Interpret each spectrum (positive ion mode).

{"Id": "F1", "Precursor": 278.1906, "PrecursorCharge": "1+", "ms2": {"58.0656": [0.04, "C3H8N+"],"64.9778": 0.02,"80.9480": 0.02,"84.0809": [0.09, "C5H10N+ (C15H14 lost)"],"90.9767": 0.02,"91.0542": [0.36, "C7H7+ (C13H17N lost)"],"92.0576": 0.03,"105.0700": [0.30, "C8H9+ (C12H15N lost)"],"106.0733": 0.03,"117.0700": [0.26, "C9H9+ (C11H15N lost)"],"118.0734": 0.03,"129.0701": [0.03, "C10H9+ (C10H15N lost)"],"155.0857": [0.09, "C12H11+ (C8H13N lost)"],"178.0778": 0.03,"179.0861": [0.03, "C14H11+ (C6H13N lost)"],"191.0858": [0.14, "C15H11+ (C5H13N lost)"],"192.0888": 0.02,"205.1016": [0.07, "C16H13+ (C4H11N lost)"],"218.1091": [0.06, "C17H14+•"],"233.1325": [0.39, "C18H17+ (C2H7N lost)"],"234.1358": 0.09,"278.1903": [1.00, "precursor"]}}
Assignment: Ion formula C20H24N+; adduct and structure open. Likely class: Dibenzocycloheptenes. Confidence 1.00. Observed at 4.0 min.

{"Id": "F2", "Precursor": 268.0969, "PrecursorCharge": "1+", "ms2": {"184.1124": [0.04, "C13H14N+ (C3O3 lost)"],"212.1073": [0.13, "C14H14NO+ (C2O2 lost)"],"213.1108": 0.02,"240.1022": [0.01, "C15H14NO2+ (CO lost)"],"268.0969": [1.00, "precursor"]}}
Assignment: Ion formula C16H14NO3+; adduct and structure open. Likely class: Coumarins and derivatives. Confidence 0.99. Observed at 4.3 min.
Structure candidates for C16H15NO4 [M+H-H2O]+, most likely first: 0.30 Coumarin 343, O=C(O)c1cc2cc3c4c(c2oc1=O)CCCN4CCC3 | 0.70 other

{"Id": "F3", "Precursor": 344.1494, "PrecursorCharge": "1+", "ms2": {"64.9779": 0.03,"80.9481": 0.06,"82.9449": 0.02,"89.0598": 0.24,"90.9767": 0.08,"133.0863": 0.16,"163.0752": 0.02,"177.1125": 0.04,"268.0966": 0.03,"298.1076": [1.00, "C17H16NO4+ (C2H6O lost)"],"299.1111": 0.21,"316.1182": [0.34, "C17H18NO5+ (C2H4 lost)"],"317.1216": 0.08,"327.2019": 0.05}}
Assignment: Likely formula C19H21NO5 ([M+H]+, ion C19H22NO5+). Confidence 0.92. Observed at 4.3 min.

{"Id": "F4", "Precursor": 300.1230, "PrecursorCharge": "1+", "ms2": {"268.0968": [1.00, "C16H14NO3+ (CH4O lost)"],"269.1001": 0.19,"286.1073": [0.12, "C16H16NO4+ (CH2 lost)"],"287.1107": 0.02}}
Assignment: Likely formula C17H17NO4 ([M+H]+, ion C17H18NO4+). Likely class: Coumarins and derivatives. Confidence 0.99. Observed at 4.3 min.
Structure candidates for C17H17NO4 [M+H]+, most likely first: 0.20 COC(=O)c1cc2cc3c4c(c2oc1=O)CCCN4CCC3 (in silico) | 0.80 other

{"Id": "F5", "Precursor": 298.1074, "PrecursorCharge": "1+", "ms2": {"80.9481": 0.02,"87.0441": [0.09, "C4H7O2+"],"89.0597": 0.10,"133.0862": 0.05,"210.0916": [0.04, "C14H12NO+ (C3H4O3 lost)"],"252.0654": [0.16, "C15H10NO3+ (C2H6O lost)"],"253.0688": 0.04,"266.0811": [1.00, "C16H12NO3+ (CH4O lost)"],"267.0847": 0.16,"268.0970": [0.22, "C16H14NO3+ (CH2O lost)"],"270.0760": [0.72, "C15H12NO4+ (C2H4 lost)"],"271.0795": 0.13,"283.1746": 0.03,"284.0918": [0.54, "C16H14NO4+ (CH2 lost)"],"285.0953": 0.09,"286.1081": 0.08}}
Assignment: Likely formula C17H15NO4 ([M+H]+, ion C17H16NO4+). Confidence 0.83. Observed at 4.5 min.

{"Id": "F6", "Precursor": 314.1386, "PrecursorCharge": "1+", "ms2": {"268.0967": [1.00, "C16H14NO3+ (C2H6O lost)"],"269.1000": 0.20,"286.1072": [0.10, "C16H16NO4+ (C2H4 lost)"],"287.1107": 0.02}}
Assignment: C18H19NO4, seen as [M+H]+; assigned to Coumarin 314, CCOC(=O)c1cc2cc3c4c(c2oc1=O)CCCN4CCC3. Likely class: Coumarins and derivatives. Confidence 0.91. Observed at 4.7 min.
Structure candidates for C18H19NO4 [M+H]+, most likely first: 0.91 Coumarin 314, CCOC(=O)c1cc2cc3c4c(c2oc1=O)CCCN4CCC3 | 0.09 other

{"Id": "F7", "Precursor": 268.0966, "PrecursorCharge": "1+", "ms2": {"184.1123": [0.03, "C13H14N+ (C3O3 lost)"],"212.1072": [0.10, "C14H14NO+ (C2O2 lost)"],"213.1105": 0.02,"240.1017": [0.01, "C15H14NO2+ (CO lost)"],"268.0967": [1.00, "precursor"]}}
Assignment: Ion formula C16H14NO3+; adduct and structure open. Likely class: Coumarins and derivatives. Confidence 0.99. Observed at 4.7 min.
Structure candidates for C16H15NO4 [M+H-H2O]+, most likely first: 0.30 Coumarin 343, O=C(O)c1cc2cc3c4c(c2oc1=O)CCCN4CCC3 | 0.70 other

{"Id": "F8", "Precursor": 312.1231, "PrecursorCharge": "1+", "ms2": {"210.0917": [0.05, "C14H12NO+ (C4H6O3 lost)"],"266.0811": [1.00, "C16H12NO3+ (C2H6O lost)"],"267.0846": 0.19,"268.0969": [0.46, "C16H14NO3+ (C2H4O lost)"],"284.0917": [0.58, "C16H14NO4+ (C2H4 lost)"],"285.0951": 0.12,"286.1076": [0.16, "C16H16NO4+ (C2H2 lost)"]}}
Assignment: Ion formula C18H18NO4+; adduct and structure open. Confidence 1.00. Observed at 4.8 min.

{"Id": "F9", "Precursor": 244.2271, "PrecursorCharge": "1+", "ms2": {"57.0704": [0.14, "C4H9+ (C10H21NO2 lost)"],"62.0605": [1.00, "C2H8NO+ (C12H22O lost)"],"71.0858": [0.10, "C5H11+ (C9H19NO2 lost)"],"83.0857": [0.09, "C6H11+ (C8H19NO2 lost)"],"85.1012": [0.06, "C6H13+ (C8H17NO2 lost)"],"90.9767": 0.16,"95.0855": [0.13, "C7H11+ (C7H19NO2 lost)"],"107.9670": 0.37,"109.0650": [0.07, "C7H9O+ (C7H21NO lost)"],"109.1013": [0.08, "C8H13+ (C6H17NO2 lost)"],"121.1012": [0.05, "C9H13+ (C5H17NO2 lost)"],"123.1173": [0.06, "C9H15+ (C5H15NO2 lost)"],"149.1328": [0.07, "C11H17+ (C3H13NO2 lost)"],"151.1490": [0.07, "C11H19+ (C3H11NO2 lost)"],"169.0865": 0.09,"176.9718": 0.09,"182.0274": 0.05,"189.8616": 0.05,"226.1798": 0.06,"227.2004": [0.20, "C14H27O2+ (NH3 lost)"],"228.2043": 0.05,"244.2270": [0.24, "precursor"]}}
Assignment: NAE 12:0, C14H29NO2, [M+H]+; N-acylethanolamine by its class-specific fragments. Branching and the place of the chain on the backbone are not determined. Observed at 4.9 min.

{"Id": "F10", "Precursor": 209.0964, "PrecursorCharge": "1+", "ms2": {"64.0162": 0.05,"64.9778": 0.07,"80.9480": 0.12,"84.9598": 0.28,"87.0441": 0.25,"90.9767": 0.14,"91.8876": 0.05,"102.9701": 0.04,"103.0543": [0.52, "C8H7+ (C7H6O lost)"],"105.0338": [0.04, "C7H5O+ (C8H8 lost)"],"125.9867": 0.06,"131.0495": [1.00, "C9H7O+ (C6H6 lost)"],"132.0529": 0.10,"139.1236": 0.04,"143.9971": 0.05,"146.0301": 0.11,"149.0600": 0.06,"151.0393": 0.04,"167.1546": 0.08,"175.0968": 0.04,"192.1020": 0.06,"209.0964": [0.72, "precursor"]}}
Assignment: Likely formula C15H12O ([M+H]+, ion C15H13O+). Confidence 0.94. Observed at 5.1 min.
Structure candidates for C15H12O [M+H]+, most likely first: 0.12 Chalcone, O=C(C=Cc1ccccc1)c1ccccc1 | 0.12 O=C1CC(c2ccccc2)c2ccccc21 | 0.05 3,3-diphenylprop-1-en-1-one, O=C=CC(c1ccccc1)c1ccccc1 | 0.71 other

{"Id": "F11", "Precursor": 892.5433, "PrecursorCharge": "1+", "ms2": {"59.9642": 0.04,"66.0464": 0.04,"87.0442": [0.17, "C4H7O2+"],"89.0598": 0.73,"101.8513": 0.05,"105.0700": [1.00, "C8H9+"],"106.0733": 0.09,"121.0649": [0.09, "C8H9O+"],"133.0862": 0.46,"149.0962": [0.05, "C10H13O+"],"218.0047": 0.06,"225.1275": [0.21, "C16H17O+"],"231.2041": 0.07,"269.2654": 0.06,"368.6521": 0.06,"413.8347": 0.06,"713.7144": 0.07}}
Assignment: Likely formula C48H74O14 ([M+NH4]+, ion C48H78NO14+). Likely class: Benzene and substituted derivatives. Confidence 0.92. Observed at 5.5 min.
Structure candidates for C48H74O14 [M+NH4]+, most likely first: 0.30 CC(c1ccccc1)c1ccc(OCCOCCOCCOCCOCCOCCOCCOCCOCCOCCOCCOCCOCCO)c(C(C)c2ccccc2)c1 | 0.70 other

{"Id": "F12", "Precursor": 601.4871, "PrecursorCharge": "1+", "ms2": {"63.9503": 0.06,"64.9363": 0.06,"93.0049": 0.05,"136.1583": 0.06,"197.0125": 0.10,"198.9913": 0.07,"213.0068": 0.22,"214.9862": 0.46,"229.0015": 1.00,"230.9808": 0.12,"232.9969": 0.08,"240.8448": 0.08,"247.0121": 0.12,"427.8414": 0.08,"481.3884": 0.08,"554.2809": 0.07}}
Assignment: Not annotated. Observed at 7.3 min.

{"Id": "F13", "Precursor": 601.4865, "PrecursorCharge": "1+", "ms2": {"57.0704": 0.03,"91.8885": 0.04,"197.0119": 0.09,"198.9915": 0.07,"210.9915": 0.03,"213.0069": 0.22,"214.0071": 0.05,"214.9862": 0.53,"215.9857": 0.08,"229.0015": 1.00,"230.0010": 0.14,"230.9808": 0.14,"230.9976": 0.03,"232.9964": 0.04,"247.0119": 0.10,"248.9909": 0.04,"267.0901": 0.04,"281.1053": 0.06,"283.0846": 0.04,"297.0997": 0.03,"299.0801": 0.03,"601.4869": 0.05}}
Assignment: Not annotated. Observed at 7.7 min.

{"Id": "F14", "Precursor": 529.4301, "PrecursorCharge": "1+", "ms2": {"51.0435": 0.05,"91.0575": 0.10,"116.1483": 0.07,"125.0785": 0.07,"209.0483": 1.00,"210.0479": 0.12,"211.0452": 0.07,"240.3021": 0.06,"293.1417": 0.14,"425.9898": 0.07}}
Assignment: Unknown. Observed at 7.8 min.

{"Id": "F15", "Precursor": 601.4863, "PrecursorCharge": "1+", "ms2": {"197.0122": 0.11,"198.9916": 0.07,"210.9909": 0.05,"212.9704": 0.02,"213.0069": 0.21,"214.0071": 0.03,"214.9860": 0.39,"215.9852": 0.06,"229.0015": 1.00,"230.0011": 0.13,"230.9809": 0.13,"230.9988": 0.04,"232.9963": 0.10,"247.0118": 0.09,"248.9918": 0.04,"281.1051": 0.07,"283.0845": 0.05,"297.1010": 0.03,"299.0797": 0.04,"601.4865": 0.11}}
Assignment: Not annotated. Observed at 7.8 min.

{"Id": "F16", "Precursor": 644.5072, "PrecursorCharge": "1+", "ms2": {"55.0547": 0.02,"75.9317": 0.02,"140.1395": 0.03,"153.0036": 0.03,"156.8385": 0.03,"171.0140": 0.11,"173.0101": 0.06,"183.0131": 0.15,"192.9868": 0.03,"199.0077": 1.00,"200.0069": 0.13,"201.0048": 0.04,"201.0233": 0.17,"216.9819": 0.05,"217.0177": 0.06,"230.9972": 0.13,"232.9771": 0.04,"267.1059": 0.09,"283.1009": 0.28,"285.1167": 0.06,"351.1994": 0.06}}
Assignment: Not annotated. Observed at 7.9 min.

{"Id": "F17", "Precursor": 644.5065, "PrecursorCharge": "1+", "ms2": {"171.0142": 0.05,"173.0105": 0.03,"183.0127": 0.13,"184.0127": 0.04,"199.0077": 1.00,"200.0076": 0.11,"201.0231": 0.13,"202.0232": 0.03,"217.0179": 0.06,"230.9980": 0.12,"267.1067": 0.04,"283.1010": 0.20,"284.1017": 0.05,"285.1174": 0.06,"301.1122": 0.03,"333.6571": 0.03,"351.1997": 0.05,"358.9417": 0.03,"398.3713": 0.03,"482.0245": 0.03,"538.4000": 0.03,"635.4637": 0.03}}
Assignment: No confident match or formula. Observed at 8.1 min.

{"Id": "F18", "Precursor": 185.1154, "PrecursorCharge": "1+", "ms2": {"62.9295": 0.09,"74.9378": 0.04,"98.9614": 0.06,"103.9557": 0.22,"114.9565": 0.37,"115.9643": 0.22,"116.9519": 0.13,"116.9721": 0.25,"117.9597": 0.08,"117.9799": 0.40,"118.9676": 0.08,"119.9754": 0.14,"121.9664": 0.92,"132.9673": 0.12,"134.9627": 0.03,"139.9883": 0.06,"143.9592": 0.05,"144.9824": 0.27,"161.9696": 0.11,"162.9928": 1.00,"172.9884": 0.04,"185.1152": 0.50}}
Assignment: No confident match or formula. Observed at 8.3 min.

{"Id": "F19", "Precursor": 268.2638, "PrecursorCharge": "1+", "ms2": {"55.0548": [0.12, "C4H7+"],"57.0704": [0.12, "C4H9+"],"60.0449": [0.21, "C2H6NO+"],"69.0702": [0.25, "C5H9+ (C12H25NO lost)"],"71.0859": [0.12, "C5H11+ (C12H23NO lost)"],"83.0857": [0.29, "C6H11+ (C11H23NO lost)"],"85.1013": [0.06, "C6H13+ (C11H21NO lost)"],"90.9767": 0.15,"97.1013": [0.18, "C7H13+ (C10H21NO lost)"],"111.1170": [0.15, "C8H15+ (C9H19NO lost)"],"125.1329": [0.05, "C9H17+ (C8H17NO lost)"],"131.9513": 0.07,"149.9617": 0.04,"154.9671": 0.09,"158.9641": 0.05,"172.9777": 0.21,"221.8531": 0.07,"226.2531": [0.32, "C15H32N+ (C2H2O lost)"],"227.2563": 0.06,"244.8693": 0.08,"244.9624": 0.11,"268.2637": [1.00, "precursor"]}}
Assignment: Ion formula C17H34NO+; adduct and structure open. Confidence 0.99. Observed at 8.3 min.
Structure candidates, most likely first: 0.05 CCCCCCCCCCCCC(O)C(C)NC(C)=O as [M+H-H2O]+ (in silico) | 0.04 N-[(E)-pentadec-2-enyl]acetamide, CCCCCCCCCCCCC=CCNC(C)=O as [M+H]+ | 0.03 CCCCCCCCCCCCCC(O)CNC(C)=O as [M+H-H2O]+ (in silico) | 0.88 other

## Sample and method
Acquired on: Q Exactive
Study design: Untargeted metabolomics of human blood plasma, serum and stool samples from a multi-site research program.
Run type: standard
Title: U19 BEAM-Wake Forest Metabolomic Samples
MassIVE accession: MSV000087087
